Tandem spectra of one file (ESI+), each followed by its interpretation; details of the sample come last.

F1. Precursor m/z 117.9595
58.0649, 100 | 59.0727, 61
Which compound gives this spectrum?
Unassigned. RT 8.4 min.

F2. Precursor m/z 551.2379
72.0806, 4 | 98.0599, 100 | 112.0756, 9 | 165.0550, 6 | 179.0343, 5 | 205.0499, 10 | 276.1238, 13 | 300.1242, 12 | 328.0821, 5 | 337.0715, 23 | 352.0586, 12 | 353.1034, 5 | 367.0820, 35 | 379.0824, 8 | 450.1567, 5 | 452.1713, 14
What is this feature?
Likely formula C30H34N2O8 ([M+H]+, ion C30H35N2O8+). Class: Benzodioxoles. (p = 0.91). RT 8.5 min.
Peaks:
72.0806 = C4H10N+
98.0599 = C5H8NO+
112.0756 = C6H10NO+
165.0550 = C9H9O3+
179.0343 = C9H7O4+
205.0499 = C11H9O4+
300.1242 = C20H16N2O+•
328.0821 = C17H14NO6+
452.1713 = C28H24N2O4+•

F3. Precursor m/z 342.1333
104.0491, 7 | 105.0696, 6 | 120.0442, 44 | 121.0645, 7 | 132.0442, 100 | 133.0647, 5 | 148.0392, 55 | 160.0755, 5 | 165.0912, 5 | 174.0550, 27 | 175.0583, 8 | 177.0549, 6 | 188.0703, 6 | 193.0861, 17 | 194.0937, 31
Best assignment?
Level 4: C19H20NO5+. RT 8.5 min.
Peaks:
104.0491 = C7H6N+
105.0696 = C8H9+
120.0442 = C7H6NO+
121.0645 = C8H9O+
132.0442 = C8H6NO+
133.0647 = C9H9O+
148.0392 = C8H6NO2+
160.0755 = C10H10NO+
165.0912 = C10H13O2+
174.0550 = C10H8NO2+
177.0549 = C10H9O3+
188.0703 = C11H10NO2+
193.0861 = C11H13O3+
194.0937 = C11H14O3+•

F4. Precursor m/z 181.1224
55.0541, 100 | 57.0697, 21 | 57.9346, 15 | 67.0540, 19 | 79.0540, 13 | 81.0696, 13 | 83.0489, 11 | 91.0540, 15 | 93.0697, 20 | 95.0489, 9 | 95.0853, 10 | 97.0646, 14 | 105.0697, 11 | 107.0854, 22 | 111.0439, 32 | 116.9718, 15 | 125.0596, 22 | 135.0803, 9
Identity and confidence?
Likely formula C11H16O2 ([M+H]+, ion C11H17O2+). (p = 0.77). RT 8.5 min.
Peaks:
55.0541 = C4H7+
57.0697 = C4H9+
67.0540 = C5H7+
79.0540 = C6H7+
81.0696 = C6H9+
83.0489 = C5H7O+ loss of C6H10O
91.0540 = C7H7+ loss of C4H10O2
93.0697 = C7H9+ loss of C4H8O2
95.0489 = C6H7O+ loss of C5H10O
95.0853 = C7H11+ loss of C4H6O2
97.0646 = C6H9O+ loss of C5H8O
105.0697 = C8H9+ loss of C3H8O2
107.0854 = C8H11+ loss of C3H6O2
111.0439 = C6H7O2+ loss of C5H10
125.0596 = C7H9O2+ loss of C4H8
135.0803 = C9H11O+ loss of C2H6O

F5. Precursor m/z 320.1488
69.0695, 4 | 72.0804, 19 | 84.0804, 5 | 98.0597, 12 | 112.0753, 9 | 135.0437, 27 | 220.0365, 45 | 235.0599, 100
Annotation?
Likely formula C17H21NO5 ([M+H]+, ion C17H22NO5+). (p = 0.89). RT 8.6 min.
Peaks:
69.0695 = C5H9+
72.0804 = C4H10N+
84.0804 = C5H10N+
98.0597 = C5H8NO+
112.0753 = C6H10NO+
135.0437 = C8H7O2+
220.0365 = C11H8O5+•
235.0599 = C12H11O5+ loss of C5H11N

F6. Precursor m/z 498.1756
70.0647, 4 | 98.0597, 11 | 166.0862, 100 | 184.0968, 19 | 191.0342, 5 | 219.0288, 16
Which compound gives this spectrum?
Level 4: C26H28NO9+. RT 8.6 min.
Peaks:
70.0647 = C4H8N+
98.0597 = C5H8NO+
166.0862 = C9H12NO2+
184.0968 = C9H14NO3+
191.0342 = C10H7O4+
219.0288 = C11H7O5+

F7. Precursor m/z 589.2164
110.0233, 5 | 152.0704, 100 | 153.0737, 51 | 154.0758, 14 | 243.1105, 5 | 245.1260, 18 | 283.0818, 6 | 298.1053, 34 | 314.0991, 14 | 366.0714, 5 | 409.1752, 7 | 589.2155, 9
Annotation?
Unassigned. RT 8.6 min.

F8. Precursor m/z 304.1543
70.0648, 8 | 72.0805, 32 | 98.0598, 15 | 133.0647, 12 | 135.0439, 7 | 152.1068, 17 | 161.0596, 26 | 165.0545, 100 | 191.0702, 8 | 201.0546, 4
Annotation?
Composition C17H22NO4+; not identified further. Class: Benzodioxoles. (p = 0.99). RT 8.7 min.
Peaks:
70.0648 = C4H8N+
72.0805 = C4H10N+
98.0598 = C5H8NO+
133.0647 = C9H9O+
135.0439 = C8H7O2+
152.1068 = C9H14NO+
161.0596 = C10H9O2+
165.0545 = C9H9O3+
191.0702 = C11H11O3+
201.0546 = C12H9O3+

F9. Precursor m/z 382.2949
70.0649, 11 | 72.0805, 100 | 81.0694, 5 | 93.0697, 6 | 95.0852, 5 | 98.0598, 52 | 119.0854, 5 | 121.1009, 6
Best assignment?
Ion formula probably C22H40NO4+. (p = 0.85). RT 8.7 min.
Peaks:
70.0649 = C4H8N+
72.0805 = C4H10N+
81.0694 = C6H9+
93.0697 = C7H9+
95.0852 = C7H11+
98.0598 = C5H8NO+
119.0854 = C9H11+
121.1009 = C9H13+

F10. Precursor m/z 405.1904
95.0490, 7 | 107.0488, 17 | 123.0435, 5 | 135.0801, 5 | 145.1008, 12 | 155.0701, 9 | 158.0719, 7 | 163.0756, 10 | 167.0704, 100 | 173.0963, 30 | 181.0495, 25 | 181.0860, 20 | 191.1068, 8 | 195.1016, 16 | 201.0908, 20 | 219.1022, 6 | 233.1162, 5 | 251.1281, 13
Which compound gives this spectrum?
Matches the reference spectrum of Fragransin B2. Formula C22H28O7, ion [M+H]+, structure c1(C2OC(c3cc(OC)c(O)c(OC)c3)C(C)C2C)cc(OC)c(O)c(OC)c1. Belongs to Furanoid lignans. RT 8.8 min.
Peaks:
95.0490 = C6H7O+
107.0488 = C7H7O+
123.0435 = C7H7O2+
135.0801 = C9H11O+
145.1008 = C11H13+
155.0701 = C8H11O3+
163.0756 = C10H11O2+
167.0704 = C9H11O3+
173.0963 = C12H13O+
181.0495 = C9H9O4+
181.0860 = C10H13O3+
191.1068 = C12H15O2+
195.1016 = C11H15O3+
201.0908 = C13H13O2+
233.1162 = C14H17O3+
251.1281 = C14H19O4+

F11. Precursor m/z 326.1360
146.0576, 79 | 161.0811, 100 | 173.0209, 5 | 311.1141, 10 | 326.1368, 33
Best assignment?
Composition C17H21NNaO4+; not identified further. (p = 0.95). RT 8.8 min.
Peaks:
146.0576 = C7H9NNaO+
161.0811 = C7H13O4+
173.0209 = C8H6NaO3+
326.1368 = precursor

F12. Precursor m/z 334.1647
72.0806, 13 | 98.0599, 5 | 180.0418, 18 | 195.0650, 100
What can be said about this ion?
Composition C18H24NO5+; not identified further. Class: Benzodioxoles. (p = 0.98). RT 8.8 min.
Peaks:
72.0806 = C4H10N+
98.0599 = C5H8NO+
180.0418 = C9H8O4+•
195.0650 = C10H11O4+

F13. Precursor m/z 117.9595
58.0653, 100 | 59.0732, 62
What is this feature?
No confident match or formula. RT 8.8 min.

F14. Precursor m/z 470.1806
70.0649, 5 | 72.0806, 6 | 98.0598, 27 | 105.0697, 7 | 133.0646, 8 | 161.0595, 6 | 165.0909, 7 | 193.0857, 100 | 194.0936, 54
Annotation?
Precursor ion composition C25H28NO8+; no structure assigned. RT 8.8 min.
Peaks:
70.0649 = C4H8N+
72.0806 = C4H10N+
98.0598 = C5H8NO+
105.0697 = C8H9+
133.0646 = C9H9O+
161.0595 = C10H9O2+
165.0909 = C10H13O2+
193.0857 = C11H13O3+
194.0936 = C11H14O3+•

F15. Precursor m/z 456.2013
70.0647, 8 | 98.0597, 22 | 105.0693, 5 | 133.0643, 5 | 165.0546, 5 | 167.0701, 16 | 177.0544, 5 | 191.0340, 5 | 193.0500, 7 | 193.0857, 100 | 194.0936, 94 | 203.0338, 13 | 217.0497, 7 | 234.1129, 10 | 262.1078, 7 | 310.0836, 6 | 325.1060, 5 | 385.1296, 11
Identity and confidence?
Composition C25H30NO7+; not identified further. (p = 0.91). RT 9.0 min.
Peaks:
70.0647 = C4H8N+
98.0597 = C5H8NO+
105.0693 = C8H9+
133.0643 = C9H9O+
165.0546 = C9H9O3+
167.0701 = C9H11O3+
177.0544 = C10H9O3+
191.0340 = C10H7O4+
193.0500 = C10H9O4+
193.0857 = C11H13O3+
194.0936 = C11H14O3+•
203.0338 = C11H7O4+
217.0497 = C12H9O4+
234.1129 = C13H16NO3+
262.1078 = C14H16NO4+
325.1060 = C19H17O5+

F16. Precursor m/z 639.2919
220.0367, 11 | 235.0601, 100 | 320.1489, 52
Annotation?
Unassigned. RT 9.0 min.

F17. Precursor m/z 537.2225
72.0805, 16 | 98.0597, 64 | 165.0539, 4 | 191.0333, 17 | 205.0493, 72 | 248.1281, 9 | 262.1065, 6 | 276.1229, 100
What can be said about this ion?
Composition C29H33N2O8+; not identified further. Class: Benzodioxoles. (p = 0.94). RT 9.0 min.
Peaks:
72.0805 = C4H10N+
98.0597 = C5H8NO+
165.0539 = C9H9O3+
191.0333 = C10H7O4+
205.0493 = C11H9O4+
248.1281 = C14H18NO3+
262.1065 = C14H16NO4+
276.1229 = C15H18NO4+

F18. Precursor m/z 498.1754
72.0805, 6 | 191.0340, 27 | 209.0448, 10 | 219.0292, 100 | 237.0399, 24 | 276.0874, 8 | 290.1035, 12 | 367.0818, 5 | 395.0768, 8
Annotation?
No annotation. RT 9.0 min.

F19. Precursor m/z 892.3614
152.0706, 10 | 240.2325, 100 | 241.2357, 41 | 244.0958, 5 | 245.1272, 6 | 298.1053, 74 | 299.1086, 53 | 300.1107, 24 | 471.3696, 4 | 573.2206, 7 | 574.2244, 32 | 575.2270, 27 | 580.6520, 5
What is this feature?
Unassigned. RT 9.0 min.

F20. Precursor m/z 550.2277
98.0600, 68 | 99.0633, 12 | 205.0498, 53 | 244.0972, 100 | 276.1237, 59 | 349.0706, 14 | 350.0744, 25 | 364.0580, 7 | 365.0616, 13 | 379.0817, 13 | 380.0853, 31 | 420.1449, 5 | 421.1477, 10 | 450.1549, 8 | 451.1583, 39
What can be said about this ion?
No annotation. RT 9.2 min.

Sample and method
Organism: Piper
Instrument: Orbitrap ID-X
Preparation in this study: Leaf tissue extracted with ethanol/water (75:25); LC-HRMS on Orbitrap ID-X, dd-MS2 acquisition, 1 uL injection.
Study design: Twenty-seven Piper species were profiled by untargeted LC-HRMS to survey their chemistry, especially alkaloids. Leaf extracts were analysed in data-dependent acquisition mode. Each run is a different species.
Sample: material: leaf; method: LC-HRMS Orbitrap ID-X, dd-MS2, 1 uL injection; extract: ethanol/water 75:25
Project: Piper Plants LC-HRMS Screening
MassIVE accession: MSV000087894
